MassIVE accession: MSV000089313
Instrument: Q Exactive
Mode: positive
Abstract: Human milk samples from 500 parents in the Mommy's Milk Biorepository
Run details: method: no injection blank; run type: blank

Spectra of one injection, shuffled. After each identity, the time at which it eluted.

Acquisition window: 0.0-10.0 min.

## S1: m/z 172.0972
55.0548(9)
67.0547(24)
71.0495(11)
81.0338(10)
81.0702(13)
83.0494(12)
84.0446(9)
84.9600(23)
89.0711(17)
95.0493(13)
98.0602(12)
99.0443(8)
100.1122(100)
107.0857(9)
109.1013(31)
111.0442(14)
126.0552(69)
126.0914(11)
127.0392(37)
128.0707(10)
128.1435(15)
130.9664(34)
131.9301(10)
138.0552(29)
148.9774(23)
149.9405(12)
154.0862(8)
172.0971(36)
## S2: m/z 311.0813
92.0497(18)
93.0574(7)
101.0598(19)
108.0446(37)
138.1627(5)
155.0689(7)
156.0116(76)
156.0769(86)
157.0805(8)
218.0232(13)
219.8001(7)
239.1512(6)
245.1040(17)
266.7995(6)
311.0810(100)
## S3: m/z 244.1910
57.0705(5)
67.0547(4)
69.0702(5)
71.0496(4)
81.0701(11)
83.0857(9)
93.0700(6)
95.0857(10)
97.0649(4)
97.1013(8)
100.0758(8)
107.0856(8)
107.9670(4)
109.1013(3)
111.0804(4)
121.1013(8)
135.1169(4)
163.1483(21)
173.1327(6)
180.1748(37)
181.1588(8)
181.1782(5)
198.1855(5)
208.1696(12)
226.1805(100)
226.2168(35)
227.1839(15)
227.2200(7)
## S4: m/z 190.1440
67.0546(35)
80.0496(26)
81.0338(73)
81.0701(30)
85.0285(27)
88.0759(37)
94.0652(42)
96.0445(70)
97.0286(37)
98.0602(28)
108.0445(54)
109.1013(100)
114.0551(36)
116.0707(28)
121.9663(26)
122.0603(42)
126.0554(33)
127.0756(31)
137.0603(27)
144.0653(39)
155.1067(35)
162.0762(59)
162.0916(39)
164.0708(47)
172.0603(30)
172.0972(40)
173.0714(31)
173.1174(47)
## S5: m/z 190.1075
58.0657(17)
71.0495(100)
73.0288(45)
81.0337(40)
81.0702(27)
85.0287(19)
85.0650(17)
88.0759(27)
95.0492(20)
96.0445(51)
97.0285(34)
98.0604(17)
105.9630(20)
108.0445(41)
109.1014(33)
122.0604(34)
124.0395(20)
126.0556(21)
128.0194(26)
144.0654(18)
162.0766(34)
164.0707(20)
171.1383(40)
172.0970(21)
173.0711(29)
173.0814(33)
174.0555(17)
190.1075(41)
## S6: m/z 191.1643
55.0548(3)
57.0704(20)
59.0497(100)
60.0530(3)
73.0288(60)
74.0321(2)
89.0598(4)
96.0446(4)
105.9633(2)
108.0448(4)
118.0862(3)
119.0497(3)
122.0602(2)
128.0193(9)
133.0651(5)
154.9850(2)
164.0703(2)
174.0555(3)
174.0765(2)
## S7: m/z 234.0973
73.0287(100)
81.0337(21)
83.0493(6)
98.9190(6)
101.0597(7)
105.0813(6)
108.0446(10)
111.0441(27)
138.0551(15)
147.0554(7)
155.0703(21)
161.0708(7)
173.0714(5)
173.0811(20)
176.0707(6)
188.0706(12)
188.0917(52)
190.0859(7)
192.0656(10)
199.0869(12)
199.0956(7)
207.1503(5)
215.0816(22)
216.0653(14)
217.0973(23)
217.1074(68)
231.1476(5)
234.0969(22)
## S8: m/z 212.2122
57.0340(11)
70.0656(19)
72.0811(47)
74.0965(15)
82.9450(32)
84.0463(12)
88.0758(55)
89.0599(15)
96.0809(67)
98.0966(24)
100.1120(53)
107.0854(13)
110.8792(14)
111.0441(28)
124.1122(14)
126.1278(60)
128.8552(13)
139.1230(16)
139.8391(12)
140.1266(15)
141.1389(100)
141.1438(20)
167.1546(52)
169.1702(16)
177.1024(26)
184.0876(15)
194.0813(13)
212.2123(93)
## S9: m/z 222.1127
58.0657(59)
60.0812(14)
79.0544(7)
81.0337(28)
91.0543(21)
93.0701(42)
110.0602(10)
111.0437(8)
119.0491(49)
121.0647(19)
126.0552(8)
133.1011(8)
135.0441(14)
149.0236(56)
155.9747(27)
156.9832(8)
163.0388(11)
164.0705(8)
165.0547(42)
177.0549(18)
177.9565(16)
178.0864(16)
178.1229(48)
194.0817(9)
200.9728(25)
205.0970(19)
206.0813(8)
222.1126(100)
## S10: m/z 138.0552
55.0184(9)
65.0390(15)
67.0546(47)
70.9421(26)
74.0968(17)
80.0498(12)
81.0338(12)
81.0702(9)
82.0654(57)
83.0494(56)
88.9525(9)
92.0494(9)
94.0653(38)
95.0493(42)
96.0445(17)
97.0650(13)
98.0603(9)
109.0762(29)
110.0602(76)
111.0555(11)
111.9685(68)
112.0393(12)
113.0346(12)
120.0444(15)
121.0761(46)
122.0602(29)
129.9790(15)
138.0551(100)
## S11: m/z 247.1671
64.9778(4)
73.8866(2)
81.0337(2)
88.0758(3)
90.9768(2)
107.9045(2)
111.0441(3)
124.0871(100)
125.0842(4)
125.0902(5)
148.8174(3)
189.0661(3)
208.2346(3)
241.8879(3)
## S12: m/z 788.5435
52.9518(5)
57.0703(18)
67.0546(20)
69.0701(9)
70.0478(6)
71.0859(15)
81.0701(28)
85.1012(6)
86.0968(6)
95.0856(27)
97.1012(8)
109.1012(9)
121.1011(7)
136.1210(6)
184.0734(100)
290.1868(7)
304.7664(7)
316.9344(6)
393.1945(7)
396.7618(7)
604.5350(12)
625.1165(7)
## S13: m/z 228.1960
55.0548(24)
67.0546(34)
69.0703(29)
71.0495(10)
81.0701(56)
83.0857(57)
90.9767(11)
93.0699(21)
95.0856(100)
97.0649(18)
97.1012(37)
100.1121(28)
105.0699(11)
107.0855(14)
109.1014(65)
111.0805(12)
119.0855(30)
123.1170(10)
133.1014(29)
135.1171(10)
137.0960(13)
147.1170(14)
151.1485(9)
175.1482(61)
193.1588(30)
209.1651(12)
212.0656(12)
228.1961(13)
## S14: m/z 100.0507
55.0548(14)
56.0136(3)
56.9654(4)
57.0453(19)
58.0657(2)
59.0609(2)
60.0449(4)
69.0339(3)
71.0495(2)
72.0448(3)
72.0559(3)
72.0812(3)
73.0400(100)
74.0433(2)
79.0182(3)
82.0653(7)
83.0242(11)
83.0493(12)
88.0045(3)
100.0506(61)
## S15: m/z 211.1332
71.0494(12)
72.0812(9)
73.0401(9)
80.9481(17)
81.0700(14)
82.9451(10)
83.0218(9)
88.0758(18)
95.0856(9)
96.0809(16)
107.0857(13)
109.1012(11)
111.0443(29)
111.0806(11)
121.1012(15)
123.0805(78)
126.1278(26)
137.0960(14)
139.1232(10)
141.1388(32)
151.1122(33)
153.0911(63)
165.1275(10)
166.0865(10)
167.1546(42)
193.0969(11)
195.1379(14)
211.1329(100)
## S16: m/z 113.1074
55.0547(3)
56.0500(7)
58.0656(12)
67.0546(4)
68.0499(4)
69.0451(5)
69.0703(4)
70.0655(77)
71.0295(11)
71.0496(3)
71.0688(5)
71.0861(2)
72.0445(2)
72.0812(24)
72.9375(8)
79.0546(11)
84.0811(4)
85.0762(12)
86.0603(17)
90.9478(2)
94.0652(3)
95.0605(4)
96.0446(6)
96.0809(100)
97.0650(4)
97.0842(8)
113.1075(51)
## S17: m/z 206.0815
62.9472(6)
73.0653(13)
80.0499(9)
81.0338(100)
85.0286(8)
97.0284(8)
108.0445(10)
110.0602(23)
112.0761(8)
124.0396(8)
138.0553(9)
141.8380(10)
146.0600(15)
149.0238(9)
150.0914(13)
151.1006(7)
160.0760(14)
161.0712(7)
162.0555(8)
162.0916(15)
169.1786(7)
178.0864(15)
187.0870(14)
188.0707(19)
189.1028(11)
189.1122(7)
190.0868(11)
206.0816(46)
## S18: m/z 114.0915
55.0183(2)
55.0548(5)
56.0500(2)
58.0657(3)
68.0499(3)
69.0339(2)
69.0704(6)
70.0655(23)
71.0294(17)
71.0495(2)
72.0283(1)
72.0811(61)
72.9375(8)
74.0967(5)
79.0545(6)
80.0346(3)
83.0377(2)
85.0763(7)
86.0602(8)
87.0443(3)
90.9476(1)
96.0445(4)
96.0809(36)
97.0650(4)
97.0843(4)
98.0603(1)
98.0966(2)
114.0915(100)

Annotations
S1 (172.0972): Ion formula C8H14NO3+; adduct and structure open. tR 1.48 min.
Assigned peaks: 55.0548 = C4H7+ (loss of C4H7NO3) | 67.0547 = C5H7+ (loss of C3H7NO3) | 71.0495 = C4H7O+ (loss of C4H7NO2) | 81.0338 = C5H5O+ (loss of C3H9NO2) | 81.0702 = C6H9+ (loss of C2H5NO3) | 83.0494 = C5H7O+ (loss of C3H7NO2) | 84.0446 = C4H6NO+ (loss of C4H8O2) | 95.0493 = C6H7O+ (loss of C2H7NO2) | 98.0602 = C5H8NO+ (loss of C3H6O2) | 99.0443 = C5H7O2+ (loss of C3H7NO) | 100.1122 = C6H14N+ (loss of C2O3) | 111.0442 = C6H7O2+ (loss of C2H7NO) | 126.0552 = C6H8NO2+ (loss of C2H6O) | 126.0914 = C7H12NO+ (loss of CH2O2) | 127.0392 = C6H7O3+ (loss of C2H7N) | 128.0707 = C6H10NO2+ (loss of C2H4O) | 138.0552 = C7H8NO2+ (loss of CH6O) | 154.0862 = C8H12NO2+ (loss of H2O) | 172.0971 = C8H14NO3+ (precursor)
S2 (311.0813): [M+H]+ of Sulfadimethoxine (C12H14N4O4S); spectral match. COc1cc(NS(=O)(=O)c2ccc(N)cc2)nc(OC)n1 Ambiguous: Sulfadoxine (COc1ncnc(NS(=O)(=O)c2ccc(N)cc2)c1OC) fits too. tR 3.20 min.
Assigned peaks: 92.0497 = C6H6N+ | 108.0446 = C6H6NO+ | 156.0116 = C6H6NO2S+ (loss of C6H9N3O2) | 156.0769 = C6H10N3O2+ (loss of C6H5NO2S) | 218.0232 = C6H8N3O4S+ (loss of C6H7N) | 245.1040 = C12H13N4O2+ (loss of H2O2S) | 311.0810 = C12H15N4O4S+ (precursor)
S3 (244.1910): Likely formula C13H25NO3 ([M+H]+, ion C13H26NO3+). tR 3.62 min.
Possible structures for C13H25NO3 [M+H]+ (probability): 13-amino-13-oxotridecanoic acid, NC(=O)CCCCCCCCCCCC(=O)O (in silico) 21% | other 79%
Assigned peaks: 57.0705 = C4H9+ (loss of C9H17NO3) | 67.0547 = C5H7+ (loss of C8H19NO3) | 69.0702 = C5H9+ (loss of C8H17NO3) | 81.0701 = C6H9+ (loss of C7H17NO3) | 83.0857 = C6H11+ (loss of C7H15NO3) | 93.0700 = C7H9+ (loss of C6H17NO3) | 95.0857 = C7H11+ (loss of C6H15NO3) | 97.0649 = C6H9O+ (loss of C7H17NO2) | 97.1013 = C7H13+ (loss of C6H13NO3) | 100.0758 = C5H10NO+ (loss of C8H16O2) | 107.0856 = C8H11+ (loss of C5H15NO3) | 111.0804 = C7H11O+ (loss of C6H15NO2) | 121.1013 = C9H13+ (loss of C4H13NO3) | 135.1169 = C10H15+ (loss of C3H11NO3) | 163.1483 = C12H19+ (loss of CH7NO3) | 173.1327 = C13H17+ (loss of H9NO3) | 180.1748 = C12H22N+ (loss of CH2O2 + H2O) | 181.1588 = C12H21O+ (loss of CH5NO2) | 198.1855 = C12H24NO+ (loss of CH2O2) | 208.1696 = C13H22NO+ (loss of 2 H2O) | 226.1805 = C13H24NO2+ (loss of H2O)
S4 (190.1440): Ion formula C9H20NO3+; adduct and structure open. tR 1.18 min.
Assigned peaks: 67.0546 = C5H7+ (loss of C4H13NO3) | 81.0338 = C5H5O+ (loss of C4H15NO2) | 81.0701 = C6H9+ (loss of C3H11NO3) | 85.0285 = C4H5O2+ (loss of C5H15NO) | 97.0286 = C5H5O2+ (loss of C4H15NO) | 109.1013 = C8H13+ (loss of CH7NO3) | 127.0756 = C7H11O2+ (loss of C2H9NO) | 155.1067 = C9H15O2+ (loss of H2O + NH3) | 173.1174 = C9H17O3+ (loss of NH3)
S5 (190.1075): Ion formula C8H16NO4+; adduct and structure open. tR 2.33 min.
Assigned peaks: 58.0657 = C3H8N+ (loss of C5H8O4) | 71.0495 = C4H7O+ (loss of C4H9NO3) | 73.0288 = C3H5O2+ (loss of C5H11NO2) | 81.0337 = C5H5O+ (loss of C3H11NO3) | 81.0702 = C6H9+ (loss of C2H7NO4) | 85.0287 = C4H5O2+ (loss of C4H11NO2) | 85.0650 = C5H9O+ (loss of C3H7NO3) | 88.0759 = C4H10NO+ (loss of C4H6O3) | 95.0492 = C6H7O+ (loss of C2H9NO3) | 96.0445 = C5H6NO+ (loss of C3H10O3) | 97.0285 = C5H5O2+ (loss of C3H11NO2) | 98.0604 = C5H8NO+ (loss of C3H8O3) | 108.0445 = C6H6NO+ (loss of C2H10O3) | 122.0604 = C7H8NO+ (loss of CH8O3) | 124.0395 = C6H6NO2+ (loss of C2H10O2) | 126.0556 = C6H8NO2+ (loss of C2H8O2) | 144.0654 = C6H10NO3+ (loss of C2H6O) | 162.0766 = C6H12NO4+ (loss of C2H4) | 172.0970 = C8H14NO3+ (loss of H2O) | 173.0814 = C8H13O4+ (loss of NH3) | 190.1075 = C8H16NO4+ (precursor)
S6 (191.1643): Likely formula C10H22O3 ([M+H]+, ion C10H23O3+). tR 3.45 min.
Possible structures for C10H22O3 [M+H]+ (probability): 1-(1-butoxypropan-2-yloxy)propan-2-ol, CCCCOCC(C)OCC(C)O 22% | 2-(2-butoxypropoxy)propan-1-ol, CCCCOC(C)COC(C)CO 6% | 3-(3-butoxypropoxy)propan-1-ol, CCCCOCCCOCCCO (in silico) 4% | other 68%
Assigned peaks: 57.0704 = C4H9+ (loss of C6H14O3) | 59.0497 = C3H7O+ (loss of C7H16O2) | 73.0288 = C3H5O2+ (loss of C7H18O)
S7 (234.0973): Ion formula C9H16NO6+; adduct and structure open. tR 3.91 min.
Possible structures for C9H15NO6 [M+H]+ (probability): 2-[bis(2-formyloxyethyl)amino]ethyl formate, O=COCCN(CCOC=O)CCOC=O 16% | 2-[(1-carboxy-2-methylpropyl)amino]butanedioic acid, CC(C)C(NC(CC(=O)O)C(=O)O)C(=O)O 4% | 2-[[(1S)-1-carboxyethyl]amino]hexanedioic acid, CC(NC(CCCC(=O)O)C(=O)O)C(=O)O 3% | other 77%
Assigned peaks: 73.0287 = C3H5O2+ (loss of C6H11NO4) | 81.0337 = C5H5O+ (loss of C4H11NO5) | 83.0493 = C5H7O+ (loss of C4H9NO5) | 101.0597 = C5H9O2+ (loss of C4H7NO4) | 108.0446 = C6H6NO+ (loss of C3H10O5) | 111.0441 = C6H7O2+ (loss of C3H9NO4) | 138.0551 = C7H8NO2+ (loss of C2H8O4) | 155.0703 = C8H11O3+ (loss of CH5NO3) | 173.0811 = C8H13O4+ (loss of CH3NO2) | 188.0917 = C8H14NO4+ (loss of CH2O2) | 234.0969 = C9H16NO6+ (precursor)
S8 (212.2122): Ion formula C12H26N3+; adduct and structure open. This ion alone may not settle the call. tR 4.65 min.
Assigned peaks: 70.0656 = C4H8N+ (loss of C8H18N2) | 72.0811 = C4H10N+ (loss of C8H16N2) | 74.0965 = C4H12N+ (loss of C8H14N2) | 96.0809 = C6H10N+ (loss of C6H16N2) | 98.0966 = C6H12N+ (loss of C6H14N2) | 100.1120 = C6H14N+ (loss of C6H12N2) | 107.0854 = C8H11+ (loss of C4H15N3) | 124.1122 = C8H14N+ (loss of C4H12N2) | 126.1278 = C8H16N+ (loss of C4H10N2) | 139.1230 = C8H15N2+ (loss of C4H11N) | 141.1389 = C8H17N2+ (loss of C4H9N) | 167.1546 = C10H19N2+ (loss of C2H7N) | 169.1702 = C10H21N2+ (loss of C2H5N) | 212.2123 = C12H26N3+ (precursor)
S9 (222.1127): Ion formula C12H16NO3+; adduct and structure open. tR 2.08 min.
Possible structures for C12H16NO3 [M]+ (probability): C[N+](C)(C)CC(=O)c1ccc(C(=O)O)cc1 (in silico) 10% | [2-(1,3-benzodioxol-5-yl)-2-oxoethyl]-trimethylazanium, C[N+](C)(C)CC(=O)c1ccc2c(c1)OCO2 3% | other 87%
Assigned peaks: 58.0657 = C3H8N+ (loss of C9H8O3) | 60.0812 = C3H10N+ (loss of C9H6O3) | 79.0544 = C6H7+ (loss of C6H9NO3) | 81.0337 = C5H5O+ (loss of C7H11NO2) | 91.0543 = C7H7+ (loss of C5H9NO3) | 93.0701 = C7H9+ (loss of C5H7NO3) | 110.0602 = C6H8NO+ (loss of C6H8O2) | 111.0437 = C6H7O2+ (loss of C6H9NO) | 119.0491 = C8H7O+ (loss of C4H9NO2) | 121.0647 = C8H9O+ (loss of C4H7NO2) | 126.0552 = C6H8NO2+ (loss of C6H8O) | 133.1011 = C10H13+ (loss of C2H3NO3) | 135.0441 = C8H7O2+ (loss of C4H9NO) | 149.0236 = C8H5O3+ (loss of C4H11N) | 163.0388 = C9H7O3+ (loss of C3H9N) | 164.0705 = C9H10NO2+ (loss of C3H6O) | 165.0547 = C9H9O3+ (loss of C3H7N) | 177.0549 = C10H9O3+ (loss of C2H7N) | 178.0864 = C10H12NO2+ (loss of C2H4O) | 178.1229 = C11H16NO+ (loss of CO2) | 194.0817 = C10H12NO3+ (loss of C2H4) | 206.0813 = C11H12NO3+ (loss of CH4) | 222.1126 = C12H16NO3+ (precursor)
S10 (138.0552): Ion formula C7H8NO2+; adduct and structure open. tR 1.72 min.
Assigned peaks: 55.0184 = C3H3O+ (loss of C4H5NO) | 65.0390 = C5H5+ (loss of C2H3NO2) | 67.0546 = C5H7+ (loss of C2HNO2) | 80.0498 = C5H6N+ (loss of C2H2O2) | 81.0338 = C5H5O+ (loss of C2H3NO) | 82.0654 = C5H8N+ (loss of C2O2) | 83.0494 = C5H7O+ (loss of C2HNO) | 92.0494 = C6H6N+ (loss of CH2O2) | 94.0653 = C6H8N+ (loss of CO2) | 95.0493 = C6H7O+ (loss of HNCO) | 96.0445 = C5H6NO+ (loss of C2H2O) | 110.0602 = C6H8NO+ (loss of CO) | 112.0393 = C5H6NO2+ (loss of C2H2) | 120.0444 = C7H6NO+ (loss of H2O) | 138.0551 = C7H8NO2+ (precursor)
S11 (247.1671): Ion formula C12H19N6+; adduct and structure open. tR 4.39 min.
Assigned peaks: 124.0871 = C6H10N3+ (loss of C6H9N3)
S12 (788.5435): Likely formula C42H78NO10P ([M+H]+, ion C42H79NO10P+). tR 4.47 min.
Assigned peaks: 57.0703 = C4H9+ | 67.0546 = C5H7+ | 69.0701 = C5H9+ | 71.0859 = C5H11+ | 81.0701 = C6H9+ | 85.1012 = C6H13+ | 86.0968 = C5H12N+ | 95.0856 = C7H11+ | 97.1012 = C7H13+ | 109.1012 = C8H13+ | 121.1011 = C9H13+ | 184.0734 = C5H15NO4P+
S13 (228.1960): Ion formula C13H26NO2+; adduct and structure open. tR 4.04 min.
Assigned peaks: 55.0548 = C4H7+ (loss of C9H19NO2) | 67.0546 = C5H7+ (loss of C8H19NO2) | 69.0703 = C5H9+ (loss of C8H17NO2) | 71.0495 = C4H7O+ (loss of C9H19NO) | 81.0701 = C6H9+ (loss of C7H17NO2) | 83.0857 = C6H11+ (loss of C7H15NO2) | 93.0699 = C7H9+ (loss of C6H17NO2) | 95.0856 = C7H11+ (loss of C6H15NO2) | 97.0649 = C6H9O+ (loss of C7H17NO) | 97.1012 = C7H13+ (loss of C6H13NO2) | 100.1121 = C6H14N+ (loss of C7H12O2) | 105.0699 = C8H9+ (loss of C5H17NO2) | 107.0855 = C8H11+ (loss of C5H15NO2) | 109.1014 = C8H13+ (loss of C5H13NO2) | 111.0805 = C7H11O+ (loss of C6H15NO) | 119.0855 = C9H11+ (loss of C4H15NO2) | 123.1170 = C9H15+ (loss of C4H11NO2) | 133.1014 = C10H13+ (loss of C3H13NO2) | 135.1171 = C10H15+ (loss of C3H11NO2) | 147.1170 = C11H15+ (loss of C2H11NO2) | 151.1485 = C11H19+ (loss of C2H7NO2) | 175.1482 = C13H19+ (loss of 2 H2O + NH3) | 193.1588 = C13H21O+ (loss of H2O + NH3) | 228.1961 = C13H26NO2+ (precursor)
S14 (100.0507): Likely formula C3H5N3O ([M+H]+, ion C3H6N3O+). tR 1.17 min.
Possible structures for C3H5N3O [M+H]+ (probability): cyanomethylurea, N#CCNC(N)=O 13% | 5-amino-1H-imidazol-4-ol, Nc1[nH]cnc1O 7% | N=C1OC(=N)C1N (in silico) 6% | 4-amino-1,3-dihydroimidazol-2-one, Nc1c[nH]c(=O)[nH]1 5% | 2,5-dihydro-1H-1,3,5-triazin-6-one, O=C1NC=NCN1 5% | other 64%
Assigned peaks: 57.0453 = C2H5N2+ (loss of HNCO) | 73.0400 = C2H5N2O+ (loss of HCN) | 83.0242 = C3H3N2O+ (loss of NH3) | 100.0506 = C3H6N3O+ (precursor)
S15 (211.1332): Ion formula C12H19O3+; adduct and structure open. tR 3.46 min.
Assigned peaks: 71.0494 = C4H7O+ (loss of C8H12O2) | 81.0700 = C6H9+ (loss of C6H10O3) | 95.0856 = C7H11+ (loss of C5H8O3) | 107.0857 = C8H11+ (loss of C4H8O3) | 109.1012 = C8H13+ (loss of C4H6O3) | 111.0443 = C6H7O2+ (loss of C6H12O) | 111.0806 = C7H11O+ (loss of C5H8O2) | 121.1012 = C9H13+ (loss of C3H6O3) | 123.0805 = C8H11O+ (loss of C4H8O2) | 137.0960 = C9H13O+ (loss of C3H6O2) | 151.1122 = C10H15O+ (loss of C2H4O2) | 153.0911 = C9H13O2+ (loss of C3H6O) | 165.1275 = C11H17O+ (loss of CH2O2) | 211.1329 = C12H19O3+ (precursor)
S16 (113.1074): Ion formula C6H13N2+; adduct and structure open. tR 3.35 min.
Assigned peaks: 56.0500 = C3H6N+ (loss of C3H7N) | 58.0656 = C3H8N+ (loss of C3H5N) | 67.0546 = C5H7+ (loss of CH6N2) | 68.0499 = C4H6N+ (loss of C2H7N) | 69.0451 = C3H5N2+ (loss of C3H8) | 69.0703 = C5H9+ (loss of CH4N2) | 70.0655 = C4H8N+ (loss of C2H5N) | 72.0812 = C4H10N+ (loss of C2H3N) | 84.0811 = C5H10N+ (loss of CH3N) | 85.0762 = C4H9N2+ (loss of C2H4) | 96.0809 = C6H10N+ (loss of NH3) | 113.1075 = C6H13N2+ (precursor)
S17 (206.0815): Ion formula C11H12NO3+; adduct and structure open. tR 1.39 min.
Assigned peaks: 80.0499 = C5H6N+ (loss of C6H6O3) | 81.0338 = C5H5O+ (loss of C6H7NO2) | 85.0286 = C4H5O2+ (loss of C7H7NO) | 97.0284 = C5H5O2+ (loss of C6H7NO) | 108.0445 = C6H6NO+ (loss of C5H6O2) | 110.0602 = C6H8NO+ (loss of C5H4O2) | 124.0396 = C6H6NO2+ (loss of C5H6O) | 138.0553 = C7H8NO2+ (loss of C4H4O) | 146.0600 = C9H8NO+ (loss of C2H4O2) | 149.0238 = C8H5O3+ (loss of C3H7N) | 150.0914 = C9H12NO+ (loss of C2O2) | 160.0760 = C10H10NO+ (loss of CH2O2) | 162.0555 = C9H8NO2+ (loss of C2H4O) | 162.0916 = C10H12NO+ (loss of CO2) | 178.0864 = C10H12NO2+ (loss of CO) | 188.0707 = C11H10NO2+ (loss of H2O) | 206.0816 = C11H12NO3+ (precursor)
S18 (114.0915): Ion formula C6H12NO+; adduct and structure open. tR 3.16 min.
Assigned peaks: 55.0548 = C4H7+ (loss of C2H5NO) | 58.0657 = C3H8N+ (loss of C3H4O) | 68.0499 = C4H6N+ (loss of C2H6O) | 69.0704 = C5H9+ (loss of CH3NO) | 70.0655 = C4H8N+ (loss of C2H4O) | 72.0811 = C4H10N+ (loss of C2H2O) | 79.0545 = C6H7+ (loss of H2O + NH3) | 86.0602 = C4H8NO+ (loss of C2H4) | 96.0809 = C6H10N+ (loss of H2O) | 97.0650 = C6H9O+ (loss of NH3) | 114.0915 = C6H12NO+ (precursor)
